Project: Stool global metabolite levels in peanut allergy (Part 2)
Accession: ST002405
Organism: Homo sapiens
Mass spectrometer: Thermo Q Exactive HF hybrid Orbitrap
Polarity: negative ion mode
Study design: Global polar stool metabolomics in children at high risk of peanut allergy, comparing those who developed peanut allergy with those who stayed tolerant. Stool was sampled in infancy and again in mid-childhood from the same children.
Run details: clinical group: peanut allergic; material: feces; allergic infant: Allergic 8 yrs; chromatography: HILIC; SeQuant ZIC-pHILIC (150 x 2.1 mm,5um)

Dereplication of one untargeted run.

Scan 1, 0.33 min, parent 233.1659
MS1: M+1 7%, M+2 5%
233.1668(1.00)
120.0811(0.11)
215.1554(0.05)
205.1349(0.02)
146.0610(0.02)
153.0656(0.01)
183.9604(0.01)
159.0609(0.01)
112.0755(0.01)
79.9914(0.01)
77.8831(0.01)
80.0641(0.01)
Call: C14H21N2O-; most likely C14H22N2O as [M-H]-. No structure assigned.
Assigned peaks: m/z 120.0811 C8H10N-; m/z 146.0610 C9H8NO- (loss of C5H13N); m/z 205.1349 C12H17N2O- (loss of C2H4); m/z 215.1554 C14H19N2- (loss of H2O); m/z 233.1668 C14H21N2O- (precursor)

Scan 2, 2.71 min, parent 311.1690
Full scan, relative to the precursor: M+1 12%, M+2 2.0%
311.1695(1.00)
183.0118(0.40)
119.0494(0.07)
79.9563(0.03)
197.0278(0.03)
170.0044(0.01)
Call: C17H27O3S-; most likely C17H28O3S as [M-H]-. No structure assigned.
Assigned peaks: m/z 119.0494 C8H7O-; m/z 183.0118 C8H7O3S-; m/z 197.0278 C9H9O3S-; m/z 311.1695 C17H27O3S- (precursor)

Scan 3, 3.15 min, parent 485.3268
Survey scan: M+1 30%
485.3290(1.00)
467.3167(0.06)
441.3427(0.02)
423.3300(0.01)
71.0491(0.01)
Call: C30H45O5-; most likely C30H46O5 as [M-H]-. No structure assigned.
Possible structures for C30H46O5 [M-H]- (probability): 2alpha,19alpha-Dihydroxy-3-oxo-urs-12-en-28-oic acid, CC1CCC2(C(=O)O)CCC3(C)C(=CCC4C5(C)CC(O)C(=O)C(C)(C)C5CCC43C)C2C1(C)O 44%; CC1CCC2(C(=O)O)CCC3(C)C(=CCC4C5(C)CCC(=O)C(C)(C)C5C(O)CC43C)C2C1(C)O 8%; CC1CCC2(C(=O)O)CCC3(C)C(=CCC4C5(C)C(O)CC(=O)C(C)(C)C5CCC43C)C2C1(C)O 5%; CC1CCC2(C(=O)O)CCC3(C)C(=CCC4C5(C)CC(C(=O)O)C(C)(C)C5CCC43C)C2C1(C)O 4%; something else 39%
Assigned peaks: m/z 423.3300 C29H43O2- (loss of CH2O3); m/z 467.3167 C30H43O4- (loss of H2O); m/z 485.3290 C30H45O5- (precursor)

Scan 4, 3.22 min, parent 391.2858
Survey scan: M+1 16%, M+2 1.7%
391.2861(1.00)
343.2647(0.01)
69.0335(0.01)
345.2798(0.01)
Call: Composition C24H39O4-; not identified further.
Assigned peaks: m/z 343.2647 C23H35O2- (loss of CH4O2); m/z 345.2798 C23H37O2- (loss of CH2O2); m/z 391.2861 C24H39O4- (precursor)

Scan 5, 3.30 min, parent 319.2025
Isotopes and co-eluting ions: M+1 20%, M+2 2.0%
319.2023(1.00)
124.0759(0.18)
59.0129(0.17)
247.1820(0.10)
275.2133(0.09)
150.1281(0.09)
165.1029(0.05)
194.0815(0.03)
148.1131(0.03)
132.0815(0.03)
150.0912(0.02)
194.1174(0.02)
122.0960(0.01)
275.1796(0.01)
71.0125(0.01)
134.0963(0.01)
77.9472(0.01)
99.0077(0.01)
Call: Ion C18H27N2O3-; neutral C18H28N2O3, RDBE 6; structure open.
Assigned peaks: m/z 59.0129 C2H3O2-; m/z 124.0759 C7H10NO-; m/z 132.0815 C9H10N-; m/z 148.1131 C10H14N-; m/z 150.1281 C10H16N-; m/z 165.1029 C9H13N2O-; m/z 194.0815 C10H12NO3-; m/z 247.1820 C15H23N2O- (loss of C3H4O2); m/z 275.2133 C17H27N2O- (loss of CO2); m/z 319.2023 C18H27N2O3- (precursor)

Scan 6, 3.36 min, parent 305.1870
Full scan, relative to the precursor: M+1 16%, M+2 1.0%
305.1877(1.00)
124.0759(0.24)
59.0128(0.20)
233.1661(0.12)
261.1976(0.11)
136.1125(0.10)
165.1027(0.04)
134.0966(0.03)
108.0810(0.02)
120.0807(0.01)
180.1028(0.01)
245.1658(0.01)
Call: C17H25N2O3-; most likely C17H26N2O3 as [M-H]-. No structure assigned.
Assigned peaks: m/z 108.0810 C7H10N-; m/z 124.0759 C7H10NO-; m/z 134.0966 C9H12N-; m/z 136.1125 C9H14N-; m/z 165.1027 C9H13N2O-; m/z 180.1028 C10H14NO2-; m/z 233.1661 C14H21N2O- (loss of C3H4O2); m/z 261.1976 C16H25N2O- (loss of CO2); m/z 305.1877 C17H25N2O3- (precursor)

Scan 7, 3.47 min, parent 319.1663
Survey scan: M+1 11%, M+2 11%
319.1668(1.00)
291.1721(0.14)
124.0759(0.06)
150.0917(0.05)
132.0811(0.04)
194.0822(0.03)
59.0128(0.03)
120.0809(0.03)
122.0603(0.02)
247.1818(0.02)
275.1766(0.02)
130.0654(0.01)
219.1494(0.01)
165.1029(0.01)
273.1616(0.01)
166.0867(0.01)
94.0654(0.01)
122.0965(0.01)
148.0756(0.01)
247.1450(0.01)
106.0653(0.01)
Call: Composition C17H23N2O4-; not identified further.
Assigned peaks: m/z 59.0128 C2H3O2-; m/z 94.0654 C6H8N-; m/z 122.0603 C7H8NO-; m/z 124.0759 C7H10NO-; m/z 130.0654 C9H8N-; m/z 132.0811 C9H10N-; m/z 150.0917 C9H12NO-; m/z 165.1029 C9H13N2O-; m/z 166.0867 C9H12NO2-; m/z 194.0822 C10H12NO3-; m/z 219.1494 C13H19N2O-; m/z 247.1450 C14H19N2O2- (loss of C3H4O2); m/z 247.1818 C15H23N2O- (loss of C2O3); m/z 273.1616 C16H21N2O2- (loss of CH2O2); m/z 275.1766 C16H23N2O2- (loss of CO2); m/z 291.1721 C16H23N2O3- (loss of CO); m/z 319.1668 C17H23N2O4- (precursor)

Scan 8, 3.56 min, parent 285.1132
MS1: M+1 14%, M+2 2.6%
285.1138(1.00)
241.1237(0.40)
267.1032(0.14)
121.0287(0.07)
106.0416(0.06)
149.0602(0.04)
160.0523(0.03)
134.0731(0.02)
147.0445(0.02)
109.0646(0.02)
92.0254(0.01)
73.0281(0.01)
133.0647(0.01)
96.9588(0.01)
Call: C17H17O4-; most likely C17H18O4 as [M-H]-. No structure assigned.
Possible structures for C17H18O4 [M-H]- (probability): O=C(O)CCc1cc(O)cc(CCc2cccc(O)c2)c1 10%; 2-hydroxy-6-[4-(4-hydroxyphenyl)butyl]benzoic acid, O=C(O)c1c(O)cccc1CCCCc1ccc(O)cc1 4%; something else 86%
Assigned peaks: m/z 106.0416 C7H6O-•; m/z 121.0287 C7H5O2-; m/z 147.0445 C9H7O2-; m/z 149.0602 C9H9O2-; m/z 241.1237 C16H17O2- (loss of CO2); m/z 267.1032 C17H15O3- (loss of H2O); m/z 285.1138 C17H17O4- (precursor)
